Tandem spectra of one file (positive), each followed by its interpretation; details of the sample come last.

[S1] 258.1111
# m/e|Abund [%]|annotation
86.0967|9|C5H12N+
104.0845|3|
104.1074|38|C5H14NO+
123.0585|6|
124.9993|23|C2H6O4P+
126.0077|2|
129.1031|2|
132.1031|27|C6H14NO2+
133.1073|2|
134.0431|3|
137.0442|5|
148.0062|3|
159.0274|3|
167.0317|3|
184.0736|17|C5H15NO4P+
185.0518|2|
194.1061|3|
258.1104|100|precursor
Result: The ion is C8H21NO6P+. Likely class: Glycerophospholipids. Estimated probability 1.00. RT 0.3 min.

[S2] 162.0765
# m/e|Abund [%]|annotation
84.0444|19|C4H6NO+
85.0307|2|
85.0466|3|
86.9893|2|
91.0387|2|C3H7O3+
93.0193|4|C2H5O4+
97.9922|2|
103.0386|5|C4H7O3+
116.0344|2|C4H6NO3+
116.0715|39|C5H10NO2+
117.0748|8|
127.0403|3|C6H7O3+
130.0501|32|C5H8NO3+
136.0115|3|
145.0332|9|
145.0733|3|
152.9853|2|
162.0768|100|precursor
Result: C6H12NO4+; most likely C6H11NO4 as [M+H]+. No structure assigned. Likely class: Carboxylic acids and derivatives. Estimated probability 0.96. RT 0.4 min.
Chance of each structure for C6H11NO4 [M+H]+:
Glutamic acid gamma methyl ester, COC(=O)CCC(N)C(=O)O, p=0.30
other, p=0.70

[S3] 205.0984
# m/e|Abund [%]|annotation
118.0664|11|C8H8N+
144.0804|8|C10H10N+
146.0337|5|
146.0612|21|C9H8NO+
170.0641|4|
182.9548|3|
188.0714|100|C11H10NO2+
192.0316|4|
205.0960|16|precursor
Result: Neutral formula C11H12N2O2 ([M+H]+); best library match Tryptophan, SMILES NC(Cc1c[nH]c2ccccc12)C(=O)O. Could also be O=C(O)CNCc1c[nH]c2ccccc12. Class: Indoles and derivatives. RT 1.2 min.

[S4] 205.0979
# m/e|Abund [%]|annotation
115.0550|3|
118.0645|14|
144.0809|9|C10H10N+
146.0602|22|C9H8NO+
159.0957|5|
188.0720|100|C11H10NO2+
189.0746|10|
205.0986|25|precursor
Result: C11H12N2O2, seen as [M+H]+. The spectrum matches Tryptophan, c1ccc2[nH]cc(CC(N)C(=O)O)c2c1 (MSI level 2). The spectrum does not separate it from O=C(O)CNCc1c[nH]c2ccccc12. Compound class: Organoheterocyclic compounds / Indoles and derivatives. RT 1.3 min.

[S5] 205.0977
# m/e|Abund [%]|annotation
118.0659|8|C8H8N+
132.0806|6|C9H10N+
144.0824|6|
146.0612|28|C9H8NO+
147.0663|4|
159.0929|7|C10H11N2+
188.0710|100|C11H10NO2+
189.0755|18|
205.0980|33|precursor
Result: Putatively Tryptophan (C11H12N2O2, [M+H]+): NC(Cc1c[nH]c2ccccc12)C(=O)O Could also be O=C(O)CNCc1c[nH]c2ccccc12. Compound class: Organoheterocyclic compounds > Indoles and derivatives. RT 1.3 min.

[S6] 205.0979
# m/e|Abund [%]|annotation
118.0654|16|C8H8N+
132.0806|7|C9H10N+
142.0655|4|C10H8N+
144.0802|3|
146.0293|3|
146.0606|29|C9H8NO+
147.0638|5|
159.0921|15|C10H11N2+
170.0616|3|
188.0397|9|
188.0706|100|C11H10NO2+
189.0759|10|
205.0984|41|precursor
Result: [M+H]+ of Tryptophan (C11H12N2O2); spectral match. O=C(O)C(N)Cc1c[nH]c2ccccc12 Could also be O=C(O)CNCc1c[nH]c2ccccc12. Class: Organoheterocyclic compounds > Indoles and derivatives. RT 1.3 min.

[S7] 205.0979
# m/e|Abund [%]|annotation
118.0650|11|C8H8N+
132.0816|6|C9H10N+
144.0799|9|
146.0592|24|
159.0904|10|
170.0600|4|C11H8NO+
188.0715|100|C11H10NO2+
189.0744|8|
205.0963|33|precursor
Result: Putatively Tryptophan (C11H12N2O2, [M+H]+): NC(Cc1c[nH]c2ccccc12)C(=O)O Could also be O=C(O)CNCc1c[nH]c2ccccc12. Class: Indoles and derivatives. RT 1.4 min.

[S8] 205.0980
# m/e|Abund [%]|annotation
118.0650|9|C8H8N+
132.0792|5|
144.0805|5|C10H10N+
146.0609|25|C9H8NO+
159.0909|6|
188.0715|100|C11H10NO2+
189.0741|11|
205.0998|27|precursor
Result: Tryptophan, C11H12N2O2, [M+H]+, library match (level 2). SMILES NC(Cc1c[nH]c2ccccc12)C(=O)O The spectrum does not separate it from O=C(O)CNCc1c[nH]c2ccccc12. Class: Organoheterocyclic compounds > Indoles and derivatives. RT 1.5 min.

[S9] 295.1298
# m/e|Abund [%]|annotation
84.0445|12|C4H6NO+
120.0811|65|C8H10N+
121.0807|9|
130.0523|19|C8H6N2+•
149.0549|6|
150.0661|7|
157.1024|5|C12H13+
166.0865|100|C9H12NO2+
167.0761|6|
193.0897|5|
207.1105|5|
215.1323|8|
238.0712|7|C11H12NO5+
250.1147|7|
255.0902|6|
258.1243|5|
293.1106|6|
295.1294|77|precursor
Result: C14H19N2O5+; most likely C14H18N2O5 as [M+H]+. No structure assigned. Likely class: Carboxylic acids and derivatives. Estimated probability 0.98. RT 1.7 min.
Chance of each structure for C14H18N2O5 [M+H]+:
Glutamylphenylalanine, NC(CCC(=O)NC(Cc1ccccc1)C(=O)O)C(=O)O, p=0.36
CC(=O)NC(CO)C(=O)NC(Cc1ccccc1)C(=O)O, p=0.11
4-amino-4-[(1-carboxy-2-phenylethyl)carbamoyl]butanoic acid, NC(CCC(=O)O)C(=O)NC(Cc1ccccc1)C(=O)O, p=0.06
COC(=O)NCCC(=O)NC(Cc1ccccc1)C(=O)O, p=0.03
other, p=0.44

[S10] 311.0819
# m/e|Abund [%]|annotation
92.0500|3|C6H6N+
108.0450|5|C6H6NO+
154.0619|2|C6H8N3O2+
155.0685|2|
156.0115|13|C6H6NO2S+
156.0768|27|C6H10N3O2+
157.0146|2|
157.0798|2|
173.0613|1|
218.0230|4|C6H8N3O4S+
230.0803|1|
245.1024|4|
311.0811|100|precursor
Result: C12H14N4O4S, seen as [M+H]+. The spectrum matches Sulfadimethoxine, COc1cc(NS(=O)(=O)c2ccc(N)cc2)nc(OC)n1 (MSI level 2). The isomer Sulfadoxine (COc1ncnc(NS(=O)(=O)c2ccc(N)cc2)c1OC) fits about as well. Belongs to Benzene and substituted derivatives. RT 3.3 min.

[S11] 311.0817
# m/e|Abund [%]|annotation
92.0488|2|C6H6N+
108.0447|4|C6H6NO+
127.0522|1|
141.0541|1|
154.0611|2|C6H8N3O2+
155.0693|2|C6H9N3O2+•
156.0122|14|C6H6NO2S+
156.0773|23|C6H10N3O2+
157.0142|1|
157.0797|2|
173.0599|2|
218.0239|3|C6H8N3O4S+
236.0360|1|
245.1030|4|C12H13N4O2+
311.0820|100|precursor
Result: [M+H]+ of C12H14N4O4S: Sulfadimethoxine, COc1cc(NS(=O)(=O)c2ccc(N)cc2)nc(OC)n1, or an isomer much like it. Likely class: Benzene and substituted derivatives. Estimated probability 1.00. RT 3.3 min.
Chance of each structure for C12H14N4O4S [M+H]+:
Sulfadimethoxine, COc1cc(NS(=O)(=O)c2ccc(N)cc2)nc(OC)n1, p=0.40
sulphamoprine, COc1cc(OC)nc(NS(=O)(=O)c2ccc(N)cc2)n1, p=0.09
Sulfadoxine, COc1ncnc(NS(=O)(=O)c2ccc(N)cc2)c1OC, p=0.05
other, p=0.46

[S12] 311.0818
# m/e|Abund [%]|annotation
92.0492|2|C6H6N+
108.0445|5|C6H6NO+
125.0583|1|
127.0503|1|C5H7N2O2+
141.0535|2|
154.0630|3|C8H10O3+•
155.0690|2|
156.0116|14|C6H6NO2S+
156.0774|23|C6H10N3O2+
157.0793|1|
173.0581|2|
218.0235|3|C6H8N3O4S+
245.1043|3|C12H13N4O2+
246.1096|1|
311.0817|100|precursor
Result: [M+H]+ of C12H14N4O4S: Sulfadimethoxine, COc1cc(NS(=O)(=O)c2ccc(N)cc2)nc(OC)n1, or an isomer much like it. Likely class: Benzene and substituted derivatives. Estimated probability 0.99. RT 3.3 min.
Chance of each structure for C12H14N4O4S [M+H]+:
Sulfadimethoxine, COc1cc(NS(=O)(=O)c2ccc(N)cc2)nc(OC)n1, p=0.39
sulphamoprine, COc1cc(OC)nc(NS(=O)(=O)c2ccc(N)cc2)n1, p=0.09
Sulfadoxine, COc1ncnc(NS(=O)(=O)c2ccc(N)cc2)c1OC, p=0.05
other, p=0.47

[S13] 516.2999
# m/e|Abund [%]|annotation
126.0214|17|
147.1164|4|
159.1180|5|
187.1499|4|
199.1498|11|
208.0642|9|
300.1270|4|
319.2400|4|
337.2527|10|C24H33O+
355.2687|6|C21H39O2S+
462.2682|35|C26H40NO4S+
463.2617|9|
480.1859|5|
480.2786|100|C26H42NO5S+
481.2863|14|C26H43NO5S+•
482.2904|5|
498.2934|20|
499.2807|7|
Result: [M+H]+ of C26H45NO7S. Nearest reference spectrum taurohyocholic acid, CC(CCC(=O)NCCS(=O)(=O)O)C1CCC2C3C(O)C(O)C4CC(O)CCC4(C)C3CCC12C; the fit is partial, so an isomer is as likely. Alternative with the same formula: Taurocholic acid (CC(CCC(=O)NCCS(=O)(=O)O)C1CCC2C3C(O)CC4CC(O)CCC4(C)C3CC(O)C12C). Belongs to Lipids and lipid-like molecules > Steroids and steroid derivatives. RT 3.5 min.

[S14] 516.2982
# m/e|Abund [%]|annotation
126.0230|31|C2H8NO3S+
131.0031|7|
147.1145|7|
199.1448|11|
302.1424|6|
314.1405|6|
319.2432|17|C24H31+
337.2523|23|C24H33O+
355.2616|17|
356.2631|7|
462.2124|6|
462.2684|32|C26H40NO4S+
463.2623|11|
480.2791|100|C26H42NO5S+
481.2800|30|
482.2784|16|
498.2855|10|
514.2926|6|
Result: Level 3: C26H45NO7S | [M+H]+ | taurohyocholic acid or isomer | CC(CCC(=O)NCCS(=O)(=O)O)C1CCC2C3C(O)C(O)C4CC(O)CCC4(C)C3CCC12C. Compound class: Lipids and lipid-like molecules > Steroids and steroid derivatives. RT 3.6 min.

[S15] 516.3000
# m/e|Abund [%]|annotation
126.0223|28|C2H8NO3S+
145.1012|3|
159.1189|4|
161.1333|5|
199.1487|4|
319.2426|4|C24H31+
337.2545|14|C24H33O+
355.2621|8|
462.2690|28|C26H40NO4S+
463.2690|6|
480.2783|100|C26H42NO5S+
481.2804|25|
482.2811|7|
498.2895|17|C26H44NO6S+
Result: Tentative: taurohyocholic acid (C26H45NO7S, [M+H]+), C12(C)CCC3C(C(O)C(O)C4CC(O)CCC43C)C1CCC2C(C)CCC(=O)NCCS(=O)(=O)O, or a close isomer. Compound class: Lipids and lipid-like molecules > Steroids and steroid derivatives. RT 3.6 min.

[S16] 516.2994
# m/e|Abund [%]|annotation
126.0222|33|C2H8NO3S+
159.1172|5|
199.1495|3|
208.0630|3|
319.2438|5|C24H31+
337.2535|10|C24H33O+
338.2567|3|
355.2614|7|
462.2684|33|C26H40NO4S+
463.2700|10|
464.2694|3|C22H42NO7S+
480.2786|100|C26H42NO5S+
481.2813|21|
482.2801|5|
498.2902|17|C26H44NO6S+
499.2925|5|
Result: [M+H]+ of taurohyocholic acid (C26H45NO7S); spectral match. CC(CCC(=O)NCCS(=O)(=O)O)C1CCC2C3C(O)C(O)C4CC(O)CCC4(C)C3CCC12C. Belongs to Steroids and steroid derivatives. RT 3.7 min.

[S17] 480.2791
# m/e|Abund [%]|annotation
126.0227|47|C2H8NO3S+
145.0990|5|
146.1025|5|
147.1163|10|
159.1192|13|
161.1357|7|C9H21S+
163.1554|5|
177.1271|5|C12H17O+
201.1692|7|
208.0671|9|
319.2432|8|C24H31+
337.2513|13|
355.2638|7|C24H35O2+
356.2684|6|
450.2711|14|C25H40NO4S+
462.2670|42|C26H40NO4S+
463.2654|8|
480.2788|100|precursor
Result: The ion is C26H42NO5S+. Likely class: Steroids and steroid derivatives. May be an in-source fragment. Estimated probability 0.99. RT 3.7 min.

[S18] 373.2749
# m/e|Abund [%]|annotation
133.1001|8|
135.1177|6|C10H15+
143.0866|9|C11H11+
157.1023|12|C12H13+
173.1313|6|
190.0397|6|
213.1660|12|
227.1774|6|
237.1508|6|
261.1876|7|
313.2190|8|C21H29O2+
337.2666|7|
355.2172|6|
355.2635|100|C24H35O2+
356.2647|27|
371.1385|6|
371.2568|34|
373.2740|41|precursor
Result: The ion is C24H37O3+. Likely class: Steroids and steroid derivatives. Estimated probability 0.99. RT 4.3 min.

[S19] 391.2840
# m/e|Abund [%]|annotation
135.1150|9|
147.1165|18|C11H15+
159.1198|25|
161.1322|14|C12H17+
171.1136|8|
173.1357|8|
175.1490|9|C13H19+
177.1290|8|C12H17O+
199.1471|14|
207.1386|12|C13H19O2+
247.1689|10|C16H23O2+
254.2030|11|C19H26+•
337.2525|16|C24H33O+
355.2635|100|C24H35O2+
356.2644|14|
373.2730|85|C24H37O3+
374.2776|22|
391.2810|8|precursor
Result: The ion is C24H39O4+. Likely class: Steroids and steroid derivatives. Estimated probability 1.00. RT 4.7 min.
Chance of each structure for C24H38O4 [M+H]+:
7alpha-hydroxy-3-oxo-5beta-cholan-24-oate, CC(CCC(=O)O)C1CCC2C3C(O)CC4CC(=O)CCC4(C)C3CCC12C, p=0.07
3beta-Hydroxy-11-oxo-5beta-cholan-24-oic Acid, CC(CCC(=O)O)C1CCC2C3CCC4CC(O)CCC4(C)C3C(=O)CC12C, p=0.06
3a,7k-chenodeoxy-cholic-acid, CC(CCC(=O)O)C1CCC2C3C(=O)CC4CC(O)CCC4(C)C3CCC12C, p=0.03
other, p=0.84

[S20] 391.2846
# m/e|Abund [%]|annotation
121.1042|9|
143.0851|10|C11H11+
145.1020|14|C11H13+
159.1187|10|
161.1289|11|
163.1479|7|C12H19+
171.1159|9|
173.1266|8|
175.1176|9|
189.1270|10|C13H17O+
247.1721|9|
299.2011|8|
313.2291|11|
337.2536|37|C24H33O+
355.2646|100|C24H35O2+
356.2670|16|
373.2709|71|
374.2776|30|
Result: The ion is C24H39O4+. Likely class: Steroids and steroid derivatives. Estimated probability 1.00. RT 4.7 min.

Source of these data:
Source: Mus musculus
Mass spectrometer: maXis
Material: small intestine
Treatment: poly I:C, Streptococcus
Title: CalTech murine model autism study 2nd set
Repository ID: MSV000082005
